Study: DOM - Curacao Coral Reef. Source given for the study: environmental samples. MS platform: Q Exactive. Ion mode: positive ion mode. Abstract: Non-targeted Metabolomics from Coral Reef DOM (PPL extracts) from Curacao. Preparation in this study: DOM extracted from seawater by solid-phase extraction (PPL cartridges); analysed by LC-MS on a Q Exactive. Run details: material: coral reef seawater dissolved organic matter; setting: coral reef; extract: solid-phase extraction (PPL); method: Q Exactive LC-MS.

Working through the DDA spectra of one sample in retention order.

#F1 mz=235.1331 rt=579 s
(235.1328 100) (precursor)
(217.1581 4)
(217.1223 57) (C14H17O2+)
(193.1221 8) (C12H17O2+)
(189.1272 25) (C13H17O+)
(179.0703 6) (C10H11O3+)
(175.1116 11) (C12H15O+)
(175.0754 6) (C11H11O2+)
(165.0908 4) (C10H13O2+)
(162.0675 4)
(161.1324 6) (C12H17+)
(161.0958 6) (C11H13O+)
(161.0596 72) (C10H9O2+)
(151.0753 7) (C9H11O2+)
(147.0803 5) (C10H11O+)
(135.0804 4) (C9H11O+)
(133.1011 5) (C10H13+)
(121.1010 4) (C9H13+)
(119.0854 6) (C9H11+)
(109.1012 21) (C8H13+)
(107.0855 4) (C8H11+)
(105.0698 4) (C8H9+)
-> Likely formula C14H18O3 ([M+H]+, ion C14H19O3+).

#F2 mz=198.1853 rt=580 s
(198.1850 100) (precursor)
(181.1585 24) (C12H21O+)
(163.1480 44) (C12H19+)
(156.1747 4)
(135.1167 5) (C10H15+)
(128.1069 6) (C7H14NO+)
(125.0960 7) (C8H13O+)
(123.1167 5) (C9H15+)
(121.1011 13) (C9H13+)
(114.0913 12) (C6H12NO+)
(111.0804 12) (C7H11O+)
(109.1011 6) (C8H13+)
(107.0854 17) (C8H11+)
(100.0756 13) (C5H10NO+)
(97.1011 29) (C7H13+)
(97.0648 11) (C6H9O+)
(95.0855 12) (C7H11+)
(93.0698 8) (C7H9+)
(91.0542 5)
(86.0601 19) (C4H8NO+)
(83.0856 42) (C6H11+)
(81.0700 17) (C6H9+)
-> Level 3: related to the [M+H-H2O]+ ion of 3-hydroxylauric acid, CCCCCCCCCC(O)CC(=O)O, with +HN -O (-0.9840 Da). That gives C12H24NO+. Suggests O replaced by NH (such as acid to amide).

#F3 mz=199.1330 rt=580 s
(181.1220 22) (C11H17O2+)
(167.1064 4) (C10H15O2+)
(149.0959 21) (C10H13O+)
(131.0853 19) (C10H11+)
(125.0595 5) (C7H9O2+)
(121.1010 17) (C9H13+)
(121.0646 10) (C8H9O+)
(113.0594 3)
(111.1166 100) (C8H15+)
(111.0440 5) (C6H7O2+)
(97.0283 9) (C5H5O2+)
(93.0698 13) (C7H9+)
(91.0541 3)
(83.0855 7) (C6H11+)
(81.0699 4)
(79.0543 8) (C6H7+)
-> Composition C11H19O3+; not identified further.

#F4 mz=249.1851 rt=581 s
(249.1847 100) (precursor)
(231.1743 17) (C16H23O+)
(217.1226 8)
(207.1742 8) (C14H23O+)
(203.1794 8) (C15H23+)
(193.1223 12) (C12H17O2+)
(191.1430 10) (C13H19O+)
(189.1637 11) (C14H21+)
(189.1274 13) (C13H17O+)
(175.1481 55) (C13H19+)
(175.1123 10) (C12H15O+)
(173.1325 7) (C13H17+)
(167.1068 8) (C10H15O2+)
(161.1323 7) (C12H17+)
(147.1168 12) (C11H15+)
(135.1167 6) (C10H15+)
(133.1011 23) (C10H13+)
(123.1168 13) (C9H15+)
(121.1011 10) (C9H13+)
(119.0856 18) (C9H11+)
(95.0855 6) (C7H11+)
(81.0700 9) (C6H9+)
-> Composition C16H25O2+; not identified further.

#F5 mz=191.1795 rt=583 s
(191.1793 35) (precursor)
(173.1325 36)
(159.0806 20)
(149.1326 18) (C11H17+)
(149.0961 14)
(149.0236 9)
(145.1012 18)
(135.1168 100) (C10H15+)
(135.0807 11)
(133.1012 29) (C10H13+)
(131.0856 76)
(121.1012 50) (C9H13+)
(119.0857 22) (C9H11+)
(117.0699 28)
(109.1013 15) (C8H13+)
(109.0649 8)
(107.0856 49) (C8H11+)
(105.0700 19) (C8H9+)
(95.0857 15) (C7H11+)
(93.0700 26) (C7H9+)
(91.0543 19) (C7H7+)
(83.0857 16) (C6H11+)
-> Composition C14H23+; not identified further. Possibly formed in the source.

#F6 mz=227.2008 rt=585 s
(191.1793 71) (C14H23+)
(186.1852 73)
(177.1274 14)
(153.1273 35) (C10H17O+)
(151.1481 89) (C11H19+)
(149.1325 90) (C11H17+)
(135.1168 84)
(124.0215 21)
(123.1168 42) (C9H15+)
(121.1012 66) (C9H13+)
(116.1070 14)
(109.1012 95) (C8H13+)
(107.0855 50) (C8H11+)
(99.0805 12) (C6H11O+)
(97.1012 11) (C7H13+)
(97.0648 12) (C6H9O+)
(95.0855 100) (C7H11+)
(93.0699 32) (C7H9+)
(85.0649 19) (C5H9O+)
(83.0856 27) (C6H11+)
(81.0700 29) (C6H9+)
(79.0544 14) (C6H7+)
-> Likely formula C14H26O2 ([M+H]+, ion C14H27O2+).

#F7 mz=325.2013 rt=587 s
(325.2031 14) (precursor)
(307.2262 4)
(307.1910 38) (C18H27O4+)
(293.1751 16) (C17H25O4+)
(279.1958 22) (C17H27O3+)
(269.1383 15) (C14H21O5+)
(265.1802 26) (C16H25O3+)
(251.1280 8) (C14H19O4+)
(247.1696 7) (C16H23O2+)
(237.1123 77) (C13H17O4+)
(223.1327 7) (C13H19O3+)
(219.1746 4) (C15H23O+)
(209.1173 100) (C12H17O3+)
(191.1068 8) (C12H15O2+)
(181.1222 6) (C11H17O2+)
(163.1118 10) (C11H15O+)
(149.0961 4) (C10H13O+)
(127.0754 6) (C7H11O2+)
(121.1012 5) (C9H13+)
(119.0855 3)
(109.1012 3)
(107.0491 4) (C7H7O+)
-> Composition C18H29O5+; not identified further.

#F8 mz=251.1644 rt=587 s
(251.1654 100) (precursor)
(233.1540 26) (C15H21O2+)
(219.1382 63) (C14H19O2+)
(210.1854 46)
(195.1161 22)
(195.1020 48) (C11H15O3+)
(191.1431 49) (C13H19O+)
(177.1275 15) (C12H17O+)
(173.1327 26) (C13H17+)
(163.0580 15)
(159.1170 16) (C12H15+)
(145.1012 14) (C11H13+)
(133.1013 14) (C10H13+)
(131.0856 14) (C10H11+)
(121.1012 22) (C9H13+)
(119.0857 14) (C9H11+)
(109.1013 16) (C8H13+)
(107.0856 20) (C8H11+)
(95.0856 19) (C7H11+)
(93.0698 15) (C7H9+)
(91.0543 14) (C7H7+)
(81.0701 14) (C6H9+)
-> Composition C15H23O3+; not identified further.

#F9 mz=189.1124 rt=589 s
(171.1169 6)
(171.1016 3)
(156.0936 3)
(147.0653 56) (C6H11O4+)
(133.1012 3)
(129.0547 88) (C6H9O3+)
(119.0855 2)
(111.0441 86) (C6H7O2+)
(101.0598 100) (C5H9O2+)
(83.0493 13) (C5H7O+)
-> Likely formula C9H16O4 ([M+H]+, ion C9H17O4+).
Ranked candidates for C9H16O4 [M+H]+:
  0.23 6-oxo-6-propoxyhexanoic acid, CCCOC(=O)CCCCC(=O)O
  0.06 propyl 2,3-dihydroxy-4-methylpent-3-enoate, CCCOC(=O)C(O)C(O)=C(C)C
  0.71 none of these

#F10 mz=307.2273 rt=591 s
(307.2265 23) (precursor)
(275.2007 100) (C18H27O2+)
(275.1652 20)
(247.2059 27) (C17H27O+)
(221.1538 45) (C14H21O2+)
(175.1483 13) (C13H19+)
(163.1118 22) (C11H15O+)
(161.1326 18) (C12H17+)
(151.1119 27) (C10H15O+)
(149.0962 13) (C10H13O+)
(147.1168 14) (C11H15+)
(137.0961 15) (C9H13O+)
(133.1012 14) (C10H13+)
(123.0805 25) (C8H11O+)
(121.1013 13) (C9H13+)
(119.0856 16) (C9H11+)
(109.1012 14) (C8H13+)
(107.0856 19) (C8H11+)
(105.0700 12) (C8H9+)
(99.0805 18) (C6H11O+)
(95.0856 30) (C7H11+)
(81.0701 14) (C6H9+)
-> Composition C19H31O3+; not identified further.

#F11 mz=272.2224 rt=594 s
(272.2247 4) (precursor)
(240.1958 9) (C14H26NO2+)
(237.1853 4)
(223.1329 4)
(212.2009 16) (C13H26NO+)
(195.1371 3)
(191.1066 10)
(163.1116 4)
(160.1333 91) (C8H18NO2+)
(149.0960 5) (C10H13O+)
(145.1013 3)
(143.1067 5) (C8H15O2+)
(121.1011 3)
(113.0962 3)
(100.1121 100) (C6H14N+)
(85.1013 70) (C6H13+)
(83.0857 3)
-> Composition C15H30NO3+; not identified further.

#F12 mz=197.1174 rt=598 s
(197.1171 49) (precursor)
(179.1428 15)
(179.1068 52) (C11H15O2+)
(161.1327 12)
(151.1483 22)
(151.1120 19) (C10H15O+)
(141.0910 100) (C8H13O2+)
(141.0547 79) (C7H9O3+)
(137.1324 10)
(137.0962 18) (C9H13O+)
(127.0753 11) (C7H11O2+)
(123.1169 10) (C9H15+)
(123.0804 16) (C8H11O+)
(123.0441 28) (C7H7O2+)
(113.0597 29) (C6H9O2+)
(109.1012 30) (C8H13+)
(109.0648 10) (C7H9O+)
(99.0441 15) (C5H7O2+)
(97.0285 28) (C5H5O2+)
(95.0856 50) (C7H11+)
(95.0492 22) (C6H7O+)
(81.0701 24) (C6H9+)
-> Composition C11H17O3+; not identified further.

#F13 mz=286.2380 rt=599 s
(254.2116 100) (C15H28NO2+)
(236.2009 7) (C15H26NO+)
(226.2166 4) (C14H28NO+)
(209.1900 9) (C14H25O+)
(208.2060 20) (C14H26N+)
(201.1638 4) (C15H21+)
(191.1794 16) (C14H23+)
(166.1591 4)
(152.1434 7) (C10H18N+)
(149.1326 5) (C11H17+)
(138.1277 5) (C9H16N+)
(135.1168 12) (C10H15+)
(123.1168 4)
(121.1012 12) (C9H13+)
(111.1168 3)
(109.1012 13) (C8H13+)
(107.0856 6) (C8H11+)
(97.1012 5) (C7H13+)
(95.0856 15) (C7H11+)
(93.0700 5) (C7H9+)
(83.0857 6) (C6H11+)
(81.0701 9) (C6H9+)
-> Likely formula C16H31NO3 ([M+H]+, ion C16H32NO3+).

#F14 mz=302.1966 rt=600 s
(267.1570 55)
(253.1778 48)
(253.1416 86)
(235.1694 20)
(225.1487 57) (C13H21O3+)
(211.1329 58) (C12H19O3+)
(207.1743 26) (C14H23O+)
(207.1383 19) (C13H19O2+)
(197.1538 23) (C12H21O2+)
(179.1430 24) (C12H19O+)
(169.0861 100) (C9H13O3+)
(167.1068 55) (C10H15O2+)
(151.1119 27) (C10H15O+)
(151.0755 16) (C9H11O2+)
(141.0910 26) (C8H13O2+)
(139.0755 13) (C8H11O2+)
(137.0962 11) (C9H13O+)
(127.0757 12) (C7H11O2+)
(123.1169 12) (C9H15+)
(111.0805 15) (C7H11O+)
(109.0648 23) (C7H9O+)
(81.0701 12) (C6H9+)
-> Likely formula C15H24O5 ([M+NH4]+, ion C15H28NO5+).

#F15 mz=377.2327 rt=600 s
(317.2111 16) (C20H29O3+)
(299.2007 100) (C20H27O2+)
(289.2162 5) (C19H29O2+)
(281.1902 8) (C20H25O+)
(271.2057 9) (C19H27O+)
(257.1901 100) (C18H25O+)
(241.1588 6) (C17H21O+)
(211.1482 5) (C16H19+)
(201.1274 12) (C14H17O+)
(197.1325 12) (C15H17+)
(175.1118 14) (C12H15O+)
(173.1324 6) (C13H17+)
(173.0961 6) (C12H13O+)
(157.1012 5) (C12H13+)
(151.1118 13) (C10H15O+)
(147.1169 6) (C11H15+)
(133.1012 8) (C10H13+)
(121.1011 5) (C9H13+)
(109.1012 12) (C8H13+)
(107.0855 7) (C8H11+)
(105.0699 5) (C8H9+)
(95.0856 23) (C7H11+)
-> Likely formula C22H32O5 ([M+H]+, ion C22H33O5+).

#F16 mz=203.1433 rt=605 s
(203.1431 98) (precursor)
(188.1198 2)
(185.1325 100) (C14H17+)
(173.1325 4) (C13H17+)
(170.1090 50) (C13H14+•)
(161.1325 4)
(161.0960 3)
(159.1169 5) (C12H15+)
(157.1013 9) (C12H13+)
(155.0854 4)
(147.0805 3)
(143.0854 3)
(133.1011 3)
(133.0648 6) (C9H9O+)
(119.0855 3)
(83.0493 5) (C5H7O+)
-> Composition C14H19O+; not identified further.

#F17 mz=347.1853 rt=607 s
(347.1838 41) (precursor)
(329.1748 93) (C20H25O4+)
(305.1746 6) (C18H25O4+)
(287.1639 4)
(261.1122 12) (C15H17O4+)
(249.1121 9) (C14H17O4+)
(235.0963 15) (C13H15O4+)
(233.0809 10) (C13H13O4+)
(223.0965 18) (C12H15O4+)
(209.0808 100) (C11H13O4+)
(205.0859 3)
(197.0808 4) (C10H13O4+)
(191.0701 8) (C11H11O3+)
(181.0859 3)
(167.0703 18) (C9H11O3+)
(151.1118 13) (C10H15O+)
(133.1011 22) (C10H13+)
(121.1011 12) (C9H13+)
(109.1012 3)
(107.0855 8) (C8H11+)
(105.0699 3)
(93.0699 15) (C7H9+)
-> Tentative composition C20H27O5+.

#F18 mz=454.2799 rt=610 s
(377.2322 24) (C22H33O5+)
(317.2112 44) (C20H29O3+)
(299.2005 83)
(289.2162 68) (C19H29O2+)
(271.2056 96) (C19H27O+)
(231.1744 77) (C16H23O+)
(213.1637 61) (C16H21+)
(181.1222 27) (C11H17O2+)
(171.1015 62) (C9H15O3+)
(165.1274 89) (C11H17O+)
(163.1117 100) (C11H15O+)
(147.1168 57) (C11H15+)
(145.1011 52) (C11H13+)
(139.1117 25) (C9H15O+)
(137.0961 79) (C9H13O+)
(135.1167 35) (C10H15+)
(125.0961 25) (C8H13O+)
(121.1011 37) (C9H13+)
(121.0648 23) (C8H9O+)
(109.1012 63) (C8H13+)
(107.0855 35) (C8H11+)
(95.0855 38) (C7H11+)
-> Likely formula C24H36O7 ([M+NH4]+, ion C24H40NO7+).

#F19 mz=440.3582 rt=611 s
(423.3317 26) (C22H47O7+)
(283.1753 21) (C12H27O7+)
(273.2424 3)
(229.2161 6) (C14H29O2+)
(177.1123 19) (C8H17O4+)
(145.1012 3)
(141.1640 5) (C10H21+)
(133.0859 58) (C6H13O3+)
(123.0802 3)
(119.0856 3)
(117.0910 4)
(115.0753 4)
(107.0855 4)
(105.0701 3)
(99.1167 4) (C7H15+)
(95.0857 4)
(93.0700 4)
(89.0598 100) (C4H9O2+)
(87.0442 3)
(85.1013 41) (C6H13+)
(83.0857 12) (C6H11+)
(81.0700 3)
-> Likely formula C22H46O7 ([M+NH4]+, ion C22H50NO7+). Class: Organooxygen compounds.
Ranked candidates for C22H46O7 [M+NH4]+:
  0.44 CCCCCCCCCCOCCOCCOCCOCCOCCOCCO
  0.05 CC(C)CCCCCCCOCCOCCOCCOCCOCCOCCO
  0.51 none of these

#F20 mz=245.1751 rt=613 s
(231.1592 66) (C12H23O4+)
(227.1431 26)
(207.1380 80)
(199.1326 18) (C11H19O3+)
(185.1326 30)
(163.1117 19) (C11H15O+)
(153.1274 51) (C10H17O+)
(149.0961 26) (C10H13O+)
(137.0960 20)
(135.1168 70) (C10H15+)
(129.1275 28) (C8H17O+)
(121.1012 20) (C9H13+)
(117.0547 50) (C5H9O3+)
(111.1168 32) (C8H15+)
(111.0804 24) (C7H11O+)
(107.0856 24) (C8H11+)
(101.0597 29) (C5H9O2+)
(97.0648 20) (C6H9O+)
(95.0856 17) (C7H11+)
(93.0699 20) (C7H9+)
(85.0286 100) (C4H5O2+)
(83.0857 35) (C6H11+)
-> Likely formula C13H24O4 ([M+H]+, ion C13H25O4+).

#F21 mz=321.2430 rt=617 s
(321.2417 14) (precursor)
(303.2313 68) (C20H31O2+)
(289.1787 15)
(285.2214 21) (C20H29O+)
(219.1383 34) (C14H19O2+)
(175.1484 21) (C13H19+)
(173.1324 13) (C13H17+)
(159.1169 20) (C12H15+)
(149.1326 100) (C11H17+)
(147.1170 20) (C11H15+)
(135.1169 20) (C10H15+)
(133.1012 18) (C10H13+)
(123.1169 36) (C9H15+)
(121.1012 39) (C9H13+)
(119.0856 21) (C9H11+)
(111.1169 16) (C8H15+)
(109.1013 43) (C8H13+)
(107.0856 40) (C8H11+)
(95.0856 27) (C7H11+)
(93.0700 30) (C7H9+)
(85.0650 14) (C5H9O+)
(81.0702 26) (C6H9+)
-> Likely formula C20H32O3 ([M+H]+, ion C20H33O3+).

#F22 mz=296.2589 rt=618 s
(296.2589 21) (precursor)
(279.2320 70) (C18H31O2+)
(261.2215 26) (C18H29O+)
(251.2370 13) (C17H31O+)
(243.2109 14) (C18H27+)
(233.2264 11) (C17H29+)
(183.1381 47) (C11H19O2+)
(169.1589 11) (C11H21O+)
(153.1275 30) (C10H17O+)
(141.1274 100) (C9H17O+)
(139.1118 17) (C9H15O+)
(135.1168 25) (C10H15+)
(123.1169 28) (C9H15+)
(123.0805 13) (C8H11O+)
(121.1012 46) (C9H13+)
(109.1013 23) (C8H13+)
(107.0856 19) (C8H11+)
(95.0856 40) (C7H11+)
(93.0700 24) (C7H9+)
(83.0857 19) (C6H11+)
(81.0701 64) (C6H9+)
(79.0545 12) (C6H7+)
-> Composition C18H34NO2+; not identified further.

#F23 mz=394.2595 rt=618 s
(317.2110 56) (C20H29O3+)
(299.2005 100) (C20H27O2+)
(289.2161 40) (C19H29O2+)
(281.1902 36) (C20H25O+)
(271.2058 39) (C19H27O+)
(257.1896 33) (C18H25O+)
(211.1482 27) (C16H19+)
(197.1325 38) (C15H17+)
(175.1121 26) (C12H15O+)
(163.1118 26) (C11H15O+)
(161.1326 46) (C12H17+)
(147.1168 37) (C11H15+)
(145.1012 26) (C11H13+)
(133.1012 34) (C10H13+)
(121.1014 27) (C9H13+)
(119.0854 33) (C9H11+)
(117.0546 29) (C5H9O3+)
(111.0440 35) (C6H7O2+)
(109.1013 61) (C8H13+)
(107.0855 38) (C8H11+)
(95.0855 33) (C7H11+)
(93.0699 29) (C7H9+)
-> Composition C22H36NO5+; not identified further.

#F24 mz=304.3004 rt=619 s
(304.3001 100) (precursor)
(269.2125 1)
(212.2374 25) (C14H30N+)
(149.1326 1)
(91.0543 44) (C7H7+)
-> Composition C21H38N+; not identified further.

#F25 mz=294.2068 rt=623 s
(277.1797 3)
(221.1172 100) (C13H17O3+)
(203.1064 44)
(179.1065 10) (C11H15O2+)
(175.1116 10) (C12H15O+)
(165.0545 20) (C9H9O3+)
(161.0960 39) (C11H13O+)
-> Composition C17H28NO3+; not identified further. Class: Benzene and substituted derivatives.
